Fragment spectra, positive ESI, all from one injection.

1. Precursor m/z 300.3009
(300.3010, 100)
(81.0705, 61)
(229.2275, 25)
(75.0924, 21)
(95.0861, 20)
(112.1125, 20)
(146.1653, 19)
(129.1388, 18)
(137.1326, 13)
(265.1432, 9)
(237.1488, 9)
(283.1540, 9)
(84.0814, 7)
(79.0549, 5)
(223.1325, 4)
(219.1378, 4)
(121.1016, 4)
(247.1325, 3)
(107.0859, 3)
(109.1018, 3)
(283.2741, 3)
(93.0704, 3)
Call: C17H38N3O+; most likely C17H37N3O as [M+H]+. No structure assigned. Elutes at 439 s.
Fragment ions: 75.0924 C3H11N2+; 79.0549 C6H7+; 81.0705 C6H9+; 84.0814 C5H10N+; 93.0704 C7H9+; 95.0861 C7H11+; 107.0859 C8H11+; 109.1018 C8H13+; 112.1125 C7H14N+; 129.1388 C7H17N2+; 137.1326 C10H17+; 146.1653 C7H20N3+; 229.2275 C13H29N2O+ (C4H9N lost); 300.3010 C17H38N3O+ (precursor)

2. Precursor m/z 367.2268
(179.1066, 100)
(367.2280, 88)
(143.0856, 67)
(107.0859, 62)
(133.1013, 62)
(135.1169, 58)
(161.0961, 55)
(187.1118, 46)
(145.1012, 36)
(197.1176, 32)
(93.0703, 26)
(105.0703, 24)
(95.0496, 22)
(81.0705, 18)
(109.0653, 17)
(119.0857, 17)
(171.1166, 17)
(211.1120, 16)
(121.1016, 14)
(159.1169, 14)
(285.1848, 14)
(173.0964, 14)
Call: Composition C24H31O3+; not identified further. Elutes at 520 s.
Fragment ions: 81.0705 C6H9+; 93.0703 C7H9+; 95.0496 C6H7O+; 105.0703 C8H9+; 107.0859 C8H11+; 109.0653 C7H9O+; 119.0857 C9H11+; 135.1169 C10H15+; 143.0856 C11H11+; 159.1169 C12H15+; 161.0961 C11H13O+; 171.1166 C13H15+; 173.0964 C12H13O+; 179.1066 C11H15O2+; 187.1118 C13H15O+; 197.1176 C11H17O3+; 211.1120 C15H15O+; 285.1848 C19H25O2+ (C5H6O lost); 367.2280 C24H31O3+ (precursor)

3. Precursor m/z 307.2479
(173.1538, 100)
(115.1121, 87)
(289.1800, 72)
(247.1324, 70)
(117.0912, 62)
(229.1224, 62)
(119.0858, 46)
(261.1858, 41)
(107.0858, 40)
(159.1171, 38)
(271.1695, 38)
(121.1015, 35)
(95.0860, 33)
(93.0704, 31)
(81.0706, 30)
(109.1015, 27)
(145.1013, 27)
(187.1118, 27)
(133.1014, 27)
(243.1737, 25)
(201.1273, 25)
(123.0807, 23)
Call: C16H35O5+; most likely C16H34O5 as [M+H]+. No structure assigned. Elutes at 543 s.
Fragment ions: 81.0706 C6H9+; 93.0704 C7H9+; 95.0860 C7H11+; 107.0858 C8H11+; 109.1015 C8H13+; 115.1121 C7H15O+; 117.0912 C6H13O2+; 119.0858 C9H11+; 123.0807 C8H11O+; 159.1171 C12H15+; 173.1538 C10H21O2+
Structure candidates for C16H34O5 [M+H]+, most likely first: CCCCOCC(C)OCC(C)OCC(C)OCC(C)O (9%); 2-[2-[2-(2-butoxypropoxy)propoxy]propoxy]propan-1-ol, CCCCOC(C)COC(C)COC(C)COC(C)CO (4%); none of these (87%)

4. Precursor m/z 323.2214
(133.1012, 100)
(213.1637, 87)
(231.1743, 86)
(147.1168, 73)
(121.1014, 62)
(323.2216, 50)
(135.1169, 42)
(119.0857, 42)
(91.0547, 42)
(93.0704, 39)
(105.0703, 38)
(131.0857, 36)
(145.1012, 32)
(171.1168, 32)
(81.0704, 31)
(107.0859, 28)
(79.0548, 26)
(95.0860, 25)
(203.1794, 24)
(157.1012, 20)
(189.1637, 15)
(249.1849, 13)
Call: Level 3: related to the [M+H]+ ion of Dihydrotestosterone, CC12CCC3C(CCC4CC(=O)CCC43C)C1CCC2O, with +O2 (+31.9898 Da). Ion C19H31O4+, neutral C19H30O4. The scaffold is a hypothesis. Elutes at 550 s.
Fragment ions: 79.0548 C6H7+; 81.0704 C6H9+; 91.0547 C7H7+; 93.0704 C7H9+; 95.0860 C7H11+; 105.0703 C8H9+; 107.0859 C8H11+; 119.0857 C9H11+; 131.0857 C10H11+; 135.1169 C10H15+; 147.1168 C11H15+; 157.1012 C12H13+; 171.1168 C13H15+; 189.1637 C14H21+; 203.1794 C15H23+; 213.1637 C16H21+; 323.2216 C19H31O4+ (precursor)

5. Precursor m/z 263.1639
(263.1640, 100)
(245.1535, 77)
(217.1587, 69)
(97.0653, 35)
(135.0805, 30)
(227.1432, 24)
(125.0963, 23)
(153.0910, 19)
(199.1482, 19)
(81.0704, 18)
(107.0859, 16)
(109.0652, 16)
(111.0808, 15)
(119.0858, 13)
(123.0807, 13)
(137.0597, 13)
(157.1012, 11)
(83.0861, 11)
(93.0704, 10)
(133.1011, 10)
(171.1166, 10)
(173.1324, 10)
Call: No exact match. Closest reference: Rupestonic acid, C=C(C(=O)O)C1CCC(C)C2CC(=O)C(C)=C2C1 ([M+H]+ 249.1485), shifted by +14.0157 (+CH2). Likely C16H22O3, observed as [M+H]+. The formula is firmer than the structure. Elutes at 555 s.
Fragment ions: 81.0704 C6H9+; 93.0704 C7H9+; 97.0653 C6H9O+; 107.0859 C8H11+; 109.0652 C7H9O+; 111.0808 C7H11O+; 119.0858 C9H11+; 123.0807 C8H11O+; 125.0963 C8H13O+; 135.0805 C9H11O+; 137.0597 C8H9O2+; 153.0910 C9H13O2+; 157.1012 C12H13+; 171.1166 C13H15+ (C3H8O3 lost); 173.1324 C13H17+ (C3H6O3 lost); 199.1482 C15H19+ (CH2O2 + H2O lost); 217.1587 C15H21O+ (CH2O2 lost); 227.1432 C16H19O+ (2 H2O lost); 245.1535 C16H21O2+ (H2O lost); 263.1640 C16H23O3+ (precursor)

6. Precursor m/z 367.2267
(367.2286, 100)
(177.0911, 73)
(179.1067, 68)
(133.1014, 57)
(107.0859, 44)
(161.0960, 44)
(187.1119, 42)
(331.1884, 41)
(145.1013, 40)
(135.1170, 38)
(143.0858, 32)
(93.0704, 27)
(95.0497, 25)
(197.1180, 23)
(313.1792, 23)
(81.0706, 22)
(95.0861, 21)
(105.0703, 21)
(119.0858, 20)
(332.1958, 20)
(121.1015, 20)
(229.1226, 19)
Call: Composition C24H31O3+; not identified further. Elutes at 556 s.
Fragment ions: 81.0706 C6H9+; 93.0704 C7H9+; 95.0497 C6H7O+; 95.0861 C7H11+; 105.0703 C8H9+; 107.0859 C8H11+; 119.0858 C9H11+; 135.1170 C10H15+; 143.0858 C11H11+; 161.0960 C11H13O+; 177.0911 C11H13O2+; 179.1067 C11H15O2+; 187.1119 C13H15O+; 197.1180 C11H17O3+; 229.1226 C15H17O2+; 367.2286 C24H31O3+ (precursor)

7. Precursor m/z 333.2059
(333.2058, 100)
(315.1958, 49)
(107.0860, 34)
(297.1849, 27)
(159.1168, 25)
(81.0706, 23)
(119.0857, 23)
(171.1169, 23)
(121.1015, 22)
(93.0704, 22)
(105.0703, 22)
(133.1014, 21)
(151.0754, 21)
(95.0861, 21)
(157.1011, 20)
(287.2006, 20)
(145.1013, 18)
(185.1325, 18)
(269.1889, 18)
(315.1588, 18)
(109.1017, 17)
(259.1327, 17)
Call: Level 3: related to the [M+H-H2O]+ ion of 12,15-dihydroxy-7-methyl-8-oxabicyclo[11.3.0]hexadeca-2,10-dien-9-one, CC1CCCC=CC2CC(O)CC2C(O)C=CC(=O)O1, with +C4H6O (+70.0419 Da). That gives C20H29O4+. The scaffold is a hypothesis. Elutes at 563 s.
Fragment ions: 81.0706 C6H9+; 93.0704 C7H9+; 95.0861 C7H11+; 105.0703 C8H9+; 107.0860 C8H11+; 109.1017 C8H13+; 119.0857 C9H11+; 151.0754 C9H11O2+; 157.1011 C12H13+; 159.1168 C12H15+; 171.1169 C13H15+; 185.1325 C14H17+; 287.2006 C19H27O2+ (CH2O2 lost); 297.1849 C20H25O2+ (2 H2O lost); 315.1958 C20H27O3+ (H2O lost); 333.2058 C20H29O4+ (precursor)

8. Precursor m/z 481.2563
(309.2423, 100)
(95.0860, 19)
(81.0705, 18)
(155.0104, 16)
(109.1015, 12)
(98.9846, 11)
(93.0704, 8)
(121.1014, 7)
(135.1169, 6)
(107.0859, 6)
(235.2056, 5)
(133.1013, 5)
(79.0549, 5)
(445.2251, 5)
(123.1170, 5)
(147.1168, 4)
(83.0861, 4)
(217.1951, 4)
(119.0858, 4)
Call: Lipid LPG 16:2 (C22H41O9P, [M+H]+); chains and positions are not fixed. Elutes at 576 s.
Fragment ions: 79.0549 C6H7+; 81.0705 C6H9+; 83.0861 C6H11+; 93.0704 C7H9+; 95.0860 C7H11+; 98.9846 H4O4P+; 107.0859 C8H11+; 109.1015 C8H13+; 119.0858 C9H11+; 123.1170 C9H15+; 135.1169 C10H15+; 147.1168 C11H15+; 155.0104 C3H8O5P+; 217.1951 C16H25+; 235.2056 C16H27O+; 309.2423 C19H33O3+

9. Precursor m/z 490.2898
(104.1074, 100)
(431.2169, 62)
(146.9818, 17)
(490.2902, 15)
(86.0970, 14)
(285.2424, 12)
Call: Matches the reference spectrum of LPC 14:0: C22H46NO7P, ion [M+Na]+. Compound class: lysophosphatidylcholine. Elutes at 581 s.
Fragment ions: 86.0970 C5H12N+; 104.1074 C5H14NO+; 146.9818 C2H5NaO4P+; 285.2424 C17H33O3+; 431.2169 C19H37NaO7P+ (C3H9N lost); 490.2902 C22H46NNaO7P+ (precursor)

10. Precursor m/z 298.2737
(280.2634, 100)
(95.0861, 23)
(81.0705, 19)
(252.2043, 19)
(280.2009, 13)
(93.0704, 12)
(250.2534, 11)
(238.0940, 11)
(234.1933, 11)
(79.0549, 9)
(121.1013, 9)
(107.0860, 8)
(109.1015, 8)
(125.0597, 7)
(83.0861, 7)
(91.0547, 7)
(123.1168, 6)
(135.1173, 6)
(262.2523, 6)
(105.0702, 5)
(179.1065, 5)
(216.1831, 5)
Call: C18H36NO2+; most likely C18H35NO2 as [M+H]+. No structure assigned. Elutes at 582 s.
Fragment ions: 79.0549 C6H7+; 81.0705 C6H9+; 83.0861 C6H11+; 91.0547 C7H7+; 93.0704 C7H9+; 95.0861 C7H11+; 105.0702 C8H9+; 107.0860 C8H11+; 109.1015 C8H13+; 123.1168 C9H15+; 125.0597 C7H9O2+; 135.1173 C10H15+; 250.2534 C17H32N+ (CH4O2 lost); 280.2634 C18H34NO+ (H2O lost)

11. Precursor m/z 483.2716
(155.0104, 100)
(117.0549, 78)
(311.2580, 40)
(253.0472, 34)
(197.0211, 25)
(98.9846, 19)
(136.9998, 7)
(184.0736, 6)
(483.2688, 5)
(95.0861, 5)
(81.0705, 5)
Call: Lipid LPG 16:1 (C22H43O9P, [M+H]+); chains and positions are not fixed. Elutes at 590 s.
Fragment ions: 81.0705 C6H9+; 95.0861 C7H11+; 98.9846 H4O4P+; 117.0549 C5H9O3+; 136.9998 C3H6O4P+; 155.0104 C3H8O5P+; 197.0211 C5H10O6P+; 253.0472 C8H14O7P+; 311.2580 C19H35O3+; 483.2688 C22H44O9P+ (precursor)

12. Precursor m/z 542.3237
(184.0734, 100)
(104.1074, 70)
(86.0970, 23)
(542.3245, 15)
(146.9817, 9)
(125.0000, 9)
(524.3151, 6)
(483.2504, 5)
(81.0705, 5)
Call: C28H49NO7P+; most likely C28H48NO7P as [M+H]+. No structure assigned. Likely class: Glycerophospholipids. Elutes at 597 s.
Fragment ions: 81.0705 C6H9+; 86.0970 C5H12N+; 104.1074 C5H14NO+; 125.0000 C2H6O4P+; 184.0734 C5H15NO4P+; 524.3151 C28H47NO6P+ (H2O lost); 542.3245 C28H49NO7P+ (precursor)

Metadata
Source given for the study: environmental samples
Acquired on: Q Exactive
Preparation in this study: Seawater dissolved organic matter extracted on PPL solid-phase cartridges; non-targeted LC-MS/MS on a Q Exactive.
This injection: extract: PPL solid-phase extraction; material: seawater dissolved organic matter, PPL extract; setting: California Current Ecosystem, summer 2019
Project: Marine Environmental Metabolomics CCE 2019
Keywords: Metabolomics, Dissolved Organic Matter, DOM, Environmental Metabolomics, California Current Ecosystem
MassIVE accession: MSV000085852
